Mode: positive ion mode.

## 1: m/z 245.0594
strong (>30%): 142.032 [C6H8NOS+]
medium (5-30%): 80.051 108.045 114.037 [C5H8NS+]
weak (<5%): 96.048 115.041 123.042 135.044 143.001 143.041 144.027 145.032 163.039 170.028 200.067
-> C9H13N2O4S+; most likely C9H12N2O4S as [M+H]+. No structure assigned. Likely class: Carboxylic acids and derivatives. (p = 0.99). RT 0.9 min.
Structure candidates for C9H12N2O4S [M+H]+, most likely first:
  0.10 O=C(O)CNC(=O)C1CSC2CCC(=O)N21 (in silico)
  0.05 O=C(O)CNC(=O)C12CCC(=O)N1CCS2 (in silico)
  0.85 other

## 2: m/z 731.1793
strong (>30%): 377.085
medium (5-30%): 163.039 [C9H7O3+] 378.088
weak (<5%): 215.051 359.075 374.076 379.091 585.113
-> Composition C32H36NaO18+; not identified further. Likely class: Organooxygen compounds. (p = 1.00). RT 2.0 min.

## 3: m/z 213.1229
strong (>30%): 122.084 [C7H10N2+•] 123.091 [C7H11N2+ loss of C3H6O3] 135.092 [C8H11N2+ loss of C2H6O3] 147.092 [C9H11N2+ loss of CH6O3] 149.107 [C9H13N2+ loss of CH2O2 + H2O] 177.101
medium (5-30%): 107.059 108.069 119.059 120.068 121.077 123.069 132.078 133.078 134.083 [C8H10N2+•] 139.087 [C7H11N2O+ loss of C3H6O2] 144.069 148.097 151.088 195.110 201.080 213.123 [C10H17N2O3+ precursor]
-> C10H17N2O3+; most likely C10H16N2O3 as [M+H]+. No structure assigned. Likely class: Diazines. (p = 0.98). RT 1.0 min.
Structure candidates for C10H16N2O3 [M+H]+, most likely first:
  0.13 4-(5,6-dimethylpyrazin-2-yl)butane-1,2,3-triol, Cc1ncc(CC(O)C(O)CO)nc1C
  0.06 Cc1cnc(C)c(CC(O)C(O)CO)n1 (in silico)
  0.03 Cc1cnc(CC(O)C(O)CO)c(C)n1 (in silico)
  0.78 other

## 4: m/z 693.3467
strong (>30%): 110.071 [C5H8N3+] 155.092 [C6H11N4O+] 159.092 [C10H11N2+] 163.039 [C9H7O3+] 693.348 [C33H45N10O7+ precursor]
medium (5-30%): 135.046 164.041 195.087 212.100 240.098 [C10H14N3O4+] 296.152 324.143 [C16H22NO6+] 341.173 [C17H21N6O2+] 342.175 353.182 511.270 539.261 [C27H35N6O6+] 648.324 [C32H42N9O6+ loss of CH3NO] 676.317 [C33H42N9O7+ loss of NH3] 691.340
weak (<5%): 86.097 [C5H12N+] 691.229
-> C33H45N10O7+; most likely C33H44N10O7 as [M+H]+. No structure assigned. Likely class: Polypeptides. (p = 0.96). RT 3.7 min.

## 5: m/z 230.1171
strong (>30%): 200.070 [C12H10NO2+ loss of C2H6] 215.094 [C13H13NO2+•] 230.116 [C14H16NO2+ precursor]
medium (5-30%): 172.076 [C11H10NO+ loss of C3H6O] 214.086 [C13H12NO2+ loss of CH4] 216.099
weak (<5%): 144.080 154.066 182.059 201.076
-> C14H16NO2+; most likely C14H15NO2 as [M+H]+. No structure assigned. (p = 0.98). RT 0.6 min.

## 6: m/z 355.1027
strong (>30%): 163.039 [C9H7O3+]
medium (5-30%): 117.034 [C8H5O+] 135.044 [C8H7O2+] 145.028 [C9H5O2+] 164.042
-> [M+H]+, C16H18O9, O=C(C=Cc1ccc(O)c(O)c1)OC1CC(O)(C(=O)O)CC(O)C1O, Chlorogenic Acid [level 2] Ambiguous: Cryptochlorogenic acid (O=C(C=Cc1ccc(O)c(O)c1)OC1C(O)CC(O)(C(=O)O)CC1O) fits too. Class: Organooxygen compounds. RT 2.0 min.

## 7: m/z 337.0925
strong (>30%): 163.039 [C9H7O3+]
medium (5-30%): 117.033 [C8H5O+] 135.044 [C8H7O2+] 145.028 [C9H5O2+] 164.041
-> C16H17O8+; most likely C16H16O8 as [M+H]+. No structure assigned. Likely class: Cinnamic acids and derivatives. (p = 0.81). RT 3.3 min.
Structure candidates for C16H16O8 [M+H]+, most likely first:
  0.14 Dactylifric acid, O=C(C=Cc1ccc(O)c(O)c1)OC1C=C(C(=O)O)CC(O)C1O
  0.09 3-Caffeoylquinic acid lactone, O=C(C=Cc1ccc(O)c(O)c1)OC1CC2(O)CC(OC2=O)C1O
  0.07 4-o-caffeoylshikimic acid, O=C(C=Cc1ccc(O)c(O)c1)OC1C(O)C=C(C(=O)O)CC1O
  0.05 O=C(C=Cc1ccc(O)c(O)c1)OC12CC(O)C(O)C(C1)OC2=O
  0.65 other

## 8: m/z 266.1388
strong (>30%): 163.038 [C9H7O3+ caffeoyl acylium] 207.065 [C11H11O4+ loss of C3H9N]
medium (5-30%): 117.033 [C8H5O+] 135.043 [C8H7O2+] 145.027 [C9H5O2+] 208.069
weak (<5%): 89.040 164.044
-> Level 2: Caffeoylcholine | C14H20NO4 | [M]+ | C[N+](C)(C)CCOC(=O)C=Cc1ccc(O)c(O)c1. RT 1.0 min.

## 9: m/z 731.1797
strong (>30%): 377.085
medium (5-30%): 163.039 [C9H7O3+] 185.022 [C9H6NaO3+] 215.053 [C7H12NaO6+] 359.074 [C16H16NaO8+] 378.089
weak (<5%): 135.044 164.042 197.043 [C7H10NaO5+] 379.095 429.070
-> Composition C32H36NaO18+; not identified further. Likely class: Organooxygen compounds. (p = 1.00). RT 0.9 min.

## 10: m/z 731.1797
strong (>30%): 377.085
medium (5-30%): 163.039 [C9H7O3+] 378.088
weak (<5%): 215.052 359.074 374.077 379.092 429.070 585.113
-> Composition C32H36NaO18+; not identified further. Likely class: Organooxygen compounds. (p = 1.00). RT 2.1 min.

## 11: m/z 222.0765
strong (>30%): 133.052 [C8H7NO+•] 148.076 [C9H10NO+ loss of C2H2O3] 176.070 [C10H10NO2+ loss of CH2O2]
medium (5-30%): 120.083 122.059 132.047 134.057 148.036 158.064 174.089 176.032 177.075
-> C11H12NO4+; most likely C11H11NO4 as [M+H]+. No structure assigned. (p = 0.97). RT 1.9 min.
Structure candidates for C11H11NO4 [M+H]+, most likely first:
  0.31 1-(4-hydroxyphenyl)-5-oxopyrrolidine-2-carboxylic acid, O=C(O)C1CCC(=O)N1c1ccc(O)cc1
  0.07 O=C(O)C1CCc2ccc(O)cc2NC1=O
  0.04 O=C1CCC(C(=O)O)c2cc(O)ccc2N1
  0.03 O=C1CCC(C(=O)O)Nc2ccc(O)cc21 (in silico)
  0.55 other

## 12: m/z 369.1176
strong (>30%): 145.028 [C9H5O2+] 177.054 [C10H9O3+]
medium (5-30%): 117.033 [C8H5O+] 149.060 [C9H9O2+] 178.057
weak (<5%): 146.032 163.040
-> [M+H]+ of C17H20O9: 3-O-Feruloylquinic acid, COc1cc(C=CC(=O)OC2CC(O)(C(=O)O)CC(O)C2O)ccc1O, or an isomer much like it. Likely class: Organooxygen compounds. (p = 0.96). RT 2.3 min.
Structure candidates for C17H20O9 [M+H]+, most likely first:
  0.34 3-O-Feruloylquinic acid, COc1cc(C=CC(=O)OC2CC(O)(C(=O)O)CC(O)C2O)ccc1O
  0.08 COc1ccc(C=CC(=O)OC2CC(O)(C(=O)O)CC(O)C2O)cc1O
  0.04 4-Feruloylquinic acid, COc1cc(C=CC(=O)OC2C(O)CC(O)(C(=O)O)CC2O)ccc1O
  0.54 other

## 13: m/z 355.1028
strong (>30%): 163.039 [C9H7O3+]
medium (5-30%): 117.034 [C8H5O+] 135.044 [C8H7O2+] 145.028 [C9H5O2+] 164.042
-> [M+H]+ of Chlorogenic Acid (C16H18O9); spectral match. O=C(C=Cc1ccc(O)c(O)c1)OC1CC(O)(C(=O)O)CC(O)C1O The isomer Cryptochlorogenic acid (O=C(C=Cc1ccc(O)c(O)c1)OC1C(O)CC(O)(C(=O)O)CC1O) fits about as well. (Organic oxygen compounds / Organooxygen compounds). RT 0.9 min.

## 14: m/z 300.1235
strong (>30%): 300.123 [C17H18NO4+ precursor]
medium (5-30%): 284.090 [C16H14NO4+ loss of CH4] 285.098 [C16H15NO4+•] 298.111
weak (<5%): 120.079 160.073 163.039 [C9H7O3+] 188.071 [C11H10NO2+] 201.115 [C13H15NO+•] 228.099 242.088 259.091
-> Composition C17H18NO4+; not identified further. (p = 0.94). RT 3.1 min.

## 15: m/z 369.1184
strong (>30%): 145.028 [C9H5O2+] 163.039 [C9H7O3+] 177.054 [C10H9O3+]
medium (5-30%): 117.033 [C8H5O+] 135.044 [C8H7O2+] 149.060 [C9H9O2+] 164.042
weak (<5%): 89.039 146.032 178.059
-> [M+H]+ of C17H20O9: 3-O-Feruloylquinic acid, COc1cc(C=CC(=O)OC2CC(O)(C(=O)O)CC(O)C2O)ccc1O, or an isomer much like it. Likely class: Organooxygen compounds. (p = 0.97). RT 3.4 min.
Structure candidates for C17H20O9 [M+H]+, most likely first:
  0.36 3-O-Feruloylquinic acid, COc1cc(C=CC(=O)OC2CC(O)(C(=O)O)CC(O)C2O)ccc1O
  0.08 COc1ccc(C=CC(=O)OC2CC(O)(C(=O)O)CC(O)C2O)cc1O
  0.04 4-Feruloylquinic acid, COc1cc(C=CC(=O)OC2C(O)CC(O)(C(=O)O)CC2O)ccc1O
  0.52 other

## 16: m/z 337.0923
strong (>30%): 163.039 [C9H7O3+]
medium (5-30%): 117.033 [C8H5O+] 135.044 [C8H7O2+] 145.028 [C9H5O2+] 164.042
weak (<5%): 89.039 136.048
-> C16H17O8+; most likely C16H16O8 as [M+H]+. No structure assigned. Likely class: Cinnamic acids and derivatives. (p = 0.81). RT 3.3 min.
Structure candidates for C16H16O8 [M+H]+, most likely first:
  0.14 Dactylifric acid, O=C(C=Cc1ccc(O)c(O)c1)OC1C=C(C(=O)O)CC(O)C1O
  0.09 3-Caffeoylquinic acid lactone, O=C(C=Cc1ccc(O)c(O)c1)OC1CC2(O)CC(OC2=O)C1O
  0.07 4-o-caffeoylshikimic acid, O=C(C=Cc1ccc(O)c(O)c1)OC1C(O)C=C(C(=O)O)CC1O
  0.05 O=C(C=Cc1ccc(O)c(O)c1)OC12CC(O)C(O)C(C1)OC2=O
  0.65 other

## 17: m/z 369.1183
strong (>30%): 145.028 [C9H5O2+] 177.055 [C10H9O3+]
medium (5-30%): 117.034 [C8H5O+] 146.031 149.059 [C9H9O2+] 163.039 [C9H7O3+] 178.058
weak (<5%): 135.043
-> [M+H]+ of C17H20O9: 3-O-Feruloylquinic acid, COc1cc(C=CC(=O)OC2CC(O)(C(=O)O)CC(O)C2O)ccc1O, or an isomer much like it. Likely class: Organooxygen compounds. (p = 0.97). RT 3.4 min.
Structure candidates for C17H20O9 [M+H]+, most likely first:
  0.36 3-O-Feruloylquinic acid, COc1cc(C=CC(=O)OC2CC(O)(C(=O)O)CC(O)C2O)ccc1O
  0.08 COc1ccc(C=CC(=O)OC2CC(O)(C(=O)O)CC(O)C2O)cc1O
  0.04 4-Feruloylquinic acid, COc1cc(C=CC(=O)OC2C(O)CC(O)(C(=O)O)CC2O)ccc1O
  0.52 other

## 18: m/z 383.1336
strong (>30%): 163.039 [C9H7O3+]
medium (5-30%): 117.034 [C8H5O+] 135.044 [C8H7O2+] 145.029 [C9H5O2+] 164.042 177.055 [C10H9O3+]
weak (<5%): 123.043 381.153
-> C18H23O9+; most likely C18H22O9 as [M+H]+. No structure assigned. (p = 0.94). RT 3.6 min.
Structure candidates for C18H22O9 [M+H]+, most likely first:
  0.44 Ethyl chlorogenate, CCOC(=O)C1(O)CC(O)C(O)C(OC(=O)C=Cc2ccc(O)c(O)c2)C1
  0.06 Ethyl 4-O-caffeoylquinate, CCOC(=O)C1(O)CC(O)C(OC(=O)C=Cc2ccc(O)c(O)c2)C(O)C1
  0.03 COC(=O)C1(O)CC(O)C(OC(=O)C=Cc2ccc(O)c(OC)c2)C(O)C1
  0.47 other

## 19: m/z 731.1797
strong (>30%): 377.084 [C16H18NaO9+]
medium (5-30%): 163.039 [C9H7O3+] 378.089 379.098 [C25H15O4+]
weak (<5%): 164.041 185.020 215.054 [C9H11O6+] 359.073 [C16H16NaO8+] 374.080 395.092 585.107
-> Composition C32H36NaO18+; not identified further. Likely class: Organooxygen compounds. (p = 1.00). RT 1.5 min.

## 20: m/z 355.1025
strong (>30%): 163.039 [C9H7O3+]
medium (5-30%): 117.034 [C8H5O+] 135.044 [C8H7O2+] 145.028 [C9H5O2+] 164.042
-> [M+H]+ of Chlorogenic Acid (C16H18O9); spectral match. O=C(C=Cc1ccc(O)c(O)c1)OC1CC(O)(C(=O)O)CC(O)C1O Alternative with the same formula: Cryptochlorogenic acid (O=C(C=Cc1ccc(O)c(O)c1)OC1C(O)CC(O)(C(=O)O)CC1O). Belongs to Organic oxygen compounds > Organooxygen compounds. RT 1.5 min.

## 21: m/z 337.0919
strong (>30%): 163.039 [C9H7O3+]
medium (5-30%): 111.044 [C6H7O2+] 135.045 [C8H7O2+] 145.029 164.044 181.049 [C9H9O4+]
weak (<5%): 107.050 117.037
-> C16H17O8+; most likely C16H16O8 as [M+H]+. No structure assigned. Likely class: Cinnamic acids and derivatives. (p = 0.81). RT 2.7 min.
Structure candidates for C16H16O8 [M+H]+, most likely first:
  0.14 Dactylifric acid, O=C(C=Cc1ccc(O)c(O)c1)OC1C=C(C(=O)O)CC(O)C1O
  0.09 3-Caffeoylquinic acid lactone, O=C(C=Cc1ccc(O)c(O)c1)OC1CC2(O)CC(OC2=O)C1O
  0.07 4-o-caffeoylshikimic acid, O=C(C=Cc1ccc(O)c(O)c1)OC1C(O)C=C(C(=O)O)CC1O
  0.05 O=C(C=Cc1ccc(O)c(O)c1)OC12CC(O)C(O)C(C1)OC2=O
  0.65 other

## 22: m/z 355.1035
strong (>30%): 163.039 [C9H7O3+]
medium (5-30%): 123.045 135.044 [C8H7O2+] 145.028 [C9H5O2+] 164.042 165.054
weak (<5%): 117.033 [C8H5O+]
-> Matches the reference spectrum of Chlorogenic Acid. Formula C16H18O9, ion [M+H]+, structure O=C(C=Cc1ccc(O)c(O)c1)OC1CC(O)(C(=O)O)CC(O)C1O. Ambiguous: Cryptochlorogenic acid (O=C(C=Cc1ccc(O)c(O)c1)OC1C(O)CC(O)(C(=O)O)CC1O) fits too. Belongs to Organic oxygen compounds / Organooxygen compounds. RT 1.5 min.

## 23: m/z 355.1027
strong (>30%): 163.039 [C9H7O3+]
medium (5-30%): 117.034 [C8H5O+] 135.044 [C8H7O2+] 145.028 [C9H5O2+] 164.043
-> Neutral formula C16H18O9 ([M+H]+); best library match Chlorogenic Acid, SMILES O=C(C=Cc1ccc(O)c(O)c1)OC1CC(O)(C(=O)O)CC(O)C1O. Ambiguous: Cryptochlorogenic acid (O=C(C=Cc1ccc(O)c(O)c1)OC1C(O)CC(O)(C(=O)O)CC1O) fits too. Belongs to Organic oxygen compounds > Organooxygen compounds. RT 2.1 min.

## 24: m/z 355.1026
strong (>30%): 163.039 [C9H7O3+]
medium (5-30%): 117.034 [C8H5O+] 135.044 [C8H7O2+] 145.028 [C9H5O2+] 164.042
weak (<5%): 123.043 165.053
-> Putatively Chlorogenic Acid (C16H18O9, [M+H]+): O=C(C=Cc1ccc(O)c(O)c1)OC1CC(O)(C(=O)O)CC(O)C1O Could also be Cryptochlorogenic acid (O=C(C=Cc1ccc(O)c(O)c1)OC1C(O)CC(O)(C(=O)O)CC1O). Compound class: Organooxygen compounds. RT 1.5 min.

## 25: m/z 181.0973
strong (>30%): 121.076 [C7H9N2+ loss of C2H4O2] 133.076 [C8H9N2+ loss of CH4O2]
medium (5-30%): 122.084 [C7H10N2+•] 134.081 135.092 [C8H11N2+ loss of CH2O2]
weak (<5%): 107.061 [C6H7N2+ loss of C3H6O2] 108.068 109.077 118.063 120.068 123.087 125.071 145.075 149.071 150.078 163.088 181.097 [C9H13N2O2+ precursor]
-> Composition C9H13N2O2+; not identified further. (p = 1.00). RT 1.0 min.

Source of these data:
Source: Coffea arabica
Mass spectrometer: maXis
Sample metadata: extract: ethanol-water (9:1); coffee form: ground; latitude and longitude as deposited: 32.87 N, 117.23 W; material: brewed liquid coffee; method: C18 reverse phase UHPLC, maXis Impact HD, ESI positive
Study: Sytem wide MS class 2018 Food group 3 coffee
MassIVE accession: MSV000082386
